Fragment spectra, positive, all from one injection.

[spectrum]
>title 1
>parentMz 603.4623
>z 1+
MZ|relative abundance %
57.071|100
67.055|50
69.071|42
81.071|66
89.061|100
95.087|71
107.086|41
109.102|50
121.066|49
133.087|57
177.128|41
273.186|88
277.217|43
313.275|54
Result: Peaks explained: 273.186 C18H25O2+, 95.087 C7H11+, 57.071 C4H9+. The ion is C37H63O6+. (p = 0.98). Retention 10.5 min.

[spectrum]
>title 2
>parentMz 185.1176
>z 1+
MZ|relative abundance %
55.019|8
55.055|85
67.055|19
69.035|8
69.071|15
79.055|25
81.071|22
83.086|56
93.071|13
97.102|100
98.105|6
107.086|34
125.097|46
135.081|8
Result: The ion is C10H17O3+. (p = 1.00). Retention 10.6 min.

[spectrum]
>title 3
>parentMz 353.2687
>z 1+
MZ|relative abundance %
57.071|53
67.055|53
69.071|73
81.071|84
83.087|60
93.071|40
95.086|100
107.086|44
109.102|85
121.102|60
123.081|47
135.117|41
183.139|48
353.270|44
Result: The ion is C21H37O4+. (p = 0.97). Retention 10.7 min.

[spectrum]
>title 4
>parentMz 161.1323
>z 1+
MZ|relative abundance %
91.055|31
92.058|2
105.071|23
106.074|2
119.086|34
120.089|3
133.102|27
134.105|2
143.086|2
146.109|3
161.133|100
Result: Assigned ions: 119.086 C9H11+, 105.071 C8H9+, 91.055 C7H7+. The ion is C12H17+. (p = 1.00). Retention 10.6 min.

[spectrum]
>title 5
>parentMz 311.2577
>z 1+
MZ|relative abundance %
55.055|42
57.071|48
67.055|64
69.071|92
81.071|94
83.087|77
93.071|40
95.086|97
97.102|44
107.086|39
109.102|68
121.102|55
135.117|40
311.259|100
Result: Main product ions: 95.086 C7H11+, 81.071 C6H9+. The ion is C19H35O3+. Class: Glycerolipids. (p = 1.00). Retention 10.6 min.

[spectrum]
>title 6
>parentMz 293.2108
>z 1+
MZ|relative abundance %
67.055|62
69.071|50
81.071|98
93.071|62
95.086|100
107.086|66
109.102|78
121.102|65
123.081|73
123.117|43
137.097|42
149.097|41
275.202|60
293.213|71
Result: Assigned ions: 109.102 C8H13+, 107.086 C8H11+, 95.086 C7H11+, 81.071 C6H9+. The ion is C18H29O3+. Class: Fatty Acyls. May be an in-source fragment. (p = 1.00). Retention 10.7 min.

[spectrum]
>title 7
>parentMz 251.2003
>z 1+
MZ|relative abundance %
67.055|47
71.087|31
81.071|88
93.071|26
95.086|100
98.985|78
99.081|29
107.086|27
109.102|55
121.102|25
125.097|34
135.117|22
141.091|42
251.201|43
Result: Fragments: 95.086 C7H11+, 81.071 C6H9+. The ion is C16H27O2+. (p = 1.00). Retention 10.6 min.

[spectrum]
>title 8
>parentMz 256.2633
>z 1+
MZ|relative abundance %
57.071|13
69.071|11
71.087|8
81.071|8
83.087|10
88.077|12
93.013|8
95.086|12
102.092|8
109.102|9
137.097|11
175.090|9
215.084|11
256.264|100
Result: Peaks explained: 109.102 C8H13+, 95.086 C7H11+, 88.077 C4H10NO+, 83.087 C6H11+, 69.071 C5H9+, 57.071 C4H9+. Ion C16H34NO+, likely [M+H]+ of C16H33NO; structure open. (p = 0.94). Retention 10.7 min.

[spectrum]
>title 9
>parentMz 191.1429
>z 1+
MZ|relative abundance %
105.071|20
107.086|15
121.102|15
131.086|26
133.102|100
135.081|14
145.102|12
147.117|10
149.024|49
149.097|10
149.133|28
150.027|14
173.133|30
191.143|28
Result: Assigned ions: 173.133 C13H17+, 149.133 C11H17+, 131.086 C10H11+. The ion is C13H19O+. (p = 1.00). Retention 10.6 min.

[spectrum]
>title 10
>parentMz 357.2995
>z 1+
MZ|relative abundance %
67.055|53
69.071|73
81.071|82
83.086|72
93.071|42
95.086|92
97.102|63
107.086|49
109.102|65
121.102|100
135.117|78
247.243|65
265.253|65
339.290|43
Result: The ion is C21H41O4+. Class: Glycerolipids. (p = 1.00). Retention 10.7 min.

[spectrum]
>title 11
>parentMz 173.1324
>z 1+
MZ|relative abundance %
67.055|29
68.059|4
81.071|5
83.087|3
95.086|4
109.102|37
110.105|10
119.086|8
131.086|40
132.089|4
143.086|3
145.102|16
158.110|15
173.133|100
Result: The ion is C13H17+. (p = 0.99). Retention 10.7 min.

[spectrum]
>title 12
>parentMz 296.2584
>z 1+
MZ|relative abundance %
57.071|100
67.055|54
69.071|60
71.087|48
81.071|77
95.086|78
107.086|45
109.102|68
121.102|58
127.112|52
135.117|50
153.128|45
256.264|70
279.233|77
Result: Assigned ions: 279.233 C18H31O2+, 109.102 C8H13+, 95.086 C7H11+, 81.071 C6H9+, 69.071 C5H9+, 57.071 C4H9+. The ion is C18H34NO2+. (p = 1.00). Retention 10.7 min.

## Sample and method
Listed for the study as a whole: Synechococcus, environmental samples
Instrument: Q Exactive
Material: algal extract
Method: Pos mode, MS2
Project: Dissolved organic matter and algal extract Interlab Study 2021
Keywords: Marine water, Phytoplankton
